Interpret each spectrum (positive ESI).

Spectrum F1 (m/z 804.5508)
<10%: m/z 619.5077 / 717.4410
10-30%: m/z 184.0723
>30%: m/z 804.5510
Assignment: PC 38:7, C46H78NO8P, [M+H]+; phosphatidylcholine by its class-specific fragments. Retention 5.4 min.

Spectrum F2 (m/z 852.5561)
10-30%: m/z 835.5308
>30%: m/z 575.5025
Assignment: C43H83NO13P+; most likely C43H79O13P as [M+NH4]+. No structure assigned. Likely class: Glycerophospholipids. Confidence 0.97. Retention 5.3 min.

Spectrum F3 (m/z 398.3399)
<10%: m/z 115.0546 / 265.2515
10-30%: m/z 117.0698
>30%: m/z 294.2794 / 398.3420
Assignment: The ion is C27H44NO+. Confidence 1.00. Retention 5.0 min.

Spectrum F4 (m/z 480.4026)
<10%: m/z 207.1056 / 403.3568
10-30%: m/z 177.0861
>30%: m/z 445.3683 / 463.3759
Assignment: C29H54NO4+; most likely C29H50O4 as [M+NH4]+. No structure assigned. Confidence 0.97. Retention 5.4 min.
Possible structures for C29H50O4 [M+NH4]+ (probability): CC1=C(CCC(C)(O)CCCC(C)CCCC(C)CCCC(C)C)C(=O)C2(C)OC2(C)C1=O 0.16; Alpha-Tocospiro A, CC(=O)C1(O)C(C)=C(C)C(=O)C12CCC(C)(CCCC(C)CCCC(C)CCCC(C)C)O2 0.15; CC1=C(C)C(=O)C2(CCC(C)(O)CCCC(C)CCCC(C)CCCC(C)C)OC2(C)C1=O 0.10; CC1=C2CCC(C)(CCCC(C)CCCC(C)CCCC(C)C)OC23OC3(C)C(C)(O)C1=O 0.07; CC(=O)C12OC(C)(CCCC(C)CCCC(C)CCCC(C)C)CCC1(O)C(=O)C(C)=C2C 0.05; none of these 0.47

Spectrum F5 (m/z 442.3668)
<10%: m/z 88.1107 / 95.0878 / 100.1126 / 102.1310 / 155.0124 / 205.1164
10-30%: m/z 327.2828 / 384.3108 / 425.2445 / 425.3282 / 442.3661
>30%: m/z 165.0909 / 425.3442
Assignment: The ion is C29H48NO2+. Confidence 0.91. Retention 5.1 min.
Possible structures for C29H44O2 [M+NH4]+ (probability): alpha-Tocotrienol, CC(C)=CCCC(C)=CCCC(C)=CCCC1(C)CCc2c(C)c(O)c(C)c(C)c2O1 0.32; COc1cc2c(c(C)c1C)OC(C)(CCC=C(C)CCC=C(C)CCC=C(C)C)CC2 0.05; none of these 0.63

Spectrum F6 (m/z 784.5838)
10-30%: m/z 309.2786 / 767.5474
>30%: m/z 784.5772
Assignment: Unassigned. Retention 2.7 min.

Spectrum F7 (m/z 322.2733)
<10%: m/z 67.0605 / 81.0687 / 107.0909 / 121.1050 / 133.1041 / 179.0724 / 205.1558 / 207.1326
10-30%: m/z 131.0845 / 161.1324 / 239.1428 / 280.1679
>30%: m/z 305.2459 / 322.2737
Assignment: The ion is C20H36NO2+. Confidence 1.00. Retention 2.2 min.

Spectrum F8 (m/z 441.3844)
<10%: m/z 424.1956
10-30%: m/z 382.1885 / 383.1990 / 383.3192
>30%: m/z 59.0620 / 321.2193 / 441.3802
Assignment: Unknown. Retention 5.2 min.

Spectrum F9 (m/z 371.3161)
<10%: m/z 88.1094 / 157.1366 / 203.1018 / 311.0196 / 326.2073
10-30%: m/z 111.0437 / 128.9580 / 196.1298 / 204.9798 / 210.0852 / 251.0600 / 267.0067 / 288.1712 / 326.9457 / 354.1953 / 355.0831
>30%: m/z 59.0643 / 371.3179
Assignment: Unassigned. Retention 2.8 min.

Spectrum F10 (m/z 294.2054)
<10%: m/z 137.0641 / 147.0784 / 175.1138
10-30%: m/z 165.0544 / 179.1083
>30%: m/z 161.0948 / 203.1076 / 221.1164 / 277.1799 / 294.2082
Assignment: Formula only (level 4): ion C17H28NO3+; adduct uncertain. Retention 0.9 min.

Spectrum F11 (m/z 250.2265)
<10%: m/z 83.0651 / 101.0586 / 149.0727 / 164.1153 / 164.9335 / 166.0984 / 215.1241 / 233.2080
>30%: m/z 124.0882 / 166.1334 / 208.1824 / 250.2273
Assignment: No confident match or formula. Retention 2.3 min.

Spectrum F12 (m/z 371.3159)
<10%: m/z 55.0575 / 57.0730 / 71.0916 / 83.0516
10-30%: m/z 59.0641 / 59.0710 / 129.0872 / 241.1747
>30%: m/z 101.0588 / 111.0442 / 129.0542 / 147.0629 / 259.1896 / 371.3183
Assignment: [M+H]+ of Di(2-ethylhexyl) adipate (C22H42O4); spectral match. CCCCC(CC)COC(=O)CCCCC(=O)OCC(CC)CCCC. Belongs to Fatty Acyls. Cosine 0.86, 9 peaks. Retention 4.1 min.

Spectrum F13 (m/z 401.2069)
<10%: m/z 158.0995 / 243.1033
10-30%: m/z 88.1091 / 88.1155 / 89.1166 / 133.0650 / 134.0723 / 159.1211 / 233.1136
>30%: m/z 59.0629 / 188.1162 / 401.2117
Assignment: No confident match or formula. Retention 0.9 min.

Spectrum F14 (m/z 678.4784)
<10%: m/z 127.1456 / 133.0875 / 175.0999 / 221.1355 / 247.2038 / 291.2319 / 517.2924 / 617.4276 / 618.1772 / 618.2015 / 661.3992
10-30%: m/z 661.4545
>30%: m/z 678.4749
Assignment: C35H68NO11+; most likely C35H64O11 as [M+NH4]+. No structure assigned. Confidence 0.90. Retention 1.3 min.
Possible structures for C35H64O11 [M+NH4]+ (probability): CCCCCCCCCc1ccc(OCCOCCOCCOCCOCCOCCOCCOCCOCCOCCO)cc1 0.42; CCCCCCCCCc1ccccc1OCCOCCOCCOCCOCCOCCOCCOCCOCCOCCO 0.10; CCCCCCC(C)(C)c1ccc(OCCOCCOCCOCCOCCOCCOCCOCCOCCOCCO)cc1 0.06; CCC(C)CCC(CC)c1ccc(OCCOCCOCCOCCOCCOCCOCCOCCOCCOCCO)cc1 0.05; CC(C)CCCCCCc1ccc(OCCOCCOCCOCCOCCOCCOCCOCCOCCOCCO)cc1 0.04; none of these 0.33

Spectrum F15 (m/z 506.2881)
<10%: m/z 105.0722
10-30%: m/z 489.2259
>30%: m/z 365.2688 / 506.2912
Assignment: No annotation. Retention 1.4 min.

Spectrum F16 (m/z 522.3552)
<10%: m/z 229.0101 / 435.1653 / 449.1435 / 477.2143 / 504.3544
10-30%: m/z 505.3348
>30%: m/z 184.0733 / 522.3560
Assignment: The ion is C26H53NO7P+. Likely class: Glycerophospholipids. Confidence 0.97. Retention 1.5 min.

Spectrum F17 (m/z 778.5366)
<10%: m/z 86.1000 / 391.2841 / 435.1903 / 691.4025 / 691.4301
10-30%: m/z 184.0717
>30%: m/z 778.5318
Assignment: Fragments are those of a phosphatidylcholine. Mass fits PC 36:6, C44H76NO8P, as [M+H]+. Retention 5.2 min.

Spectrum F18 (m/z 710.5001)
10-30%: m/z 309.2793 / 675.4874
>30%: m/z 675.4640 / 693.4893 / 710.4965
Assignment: Unassigned. Retention 2.3 min.

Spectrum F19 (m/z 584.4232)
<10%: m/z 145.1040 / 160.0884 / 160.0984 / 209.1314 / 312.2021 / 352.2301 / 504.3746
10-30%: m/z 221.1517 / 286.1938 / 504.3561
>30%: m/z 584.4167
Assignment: No annotation. Retention 4.3 min.

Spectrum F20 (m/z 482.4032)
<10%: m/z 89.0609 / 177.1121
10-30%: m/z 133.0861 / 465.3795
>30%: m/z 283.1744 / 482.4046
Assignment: C25H56NO7+; most likely C25H52O7 as [M+NH4]+. No structure assigned. Likely class: Organooxygen compounds. Confidence 0.94. Retention 2.0 min.
Possible structures for C25H52O7 [M+NH4]+ (probability): CCCCCCCCCCCCCOCCOCCOCCOCCOCCOCCO 0.22; CCCCCCCCCCCC(C)OCCOCCOCCOCCOCCOCCO (in silico) 0.10; none of these 0.68

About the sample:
Organism: Homo sapiens
Method: positive ion mode
Time: 7 days
Dose: 1 uM
Material: white adipose tissue
Dataset: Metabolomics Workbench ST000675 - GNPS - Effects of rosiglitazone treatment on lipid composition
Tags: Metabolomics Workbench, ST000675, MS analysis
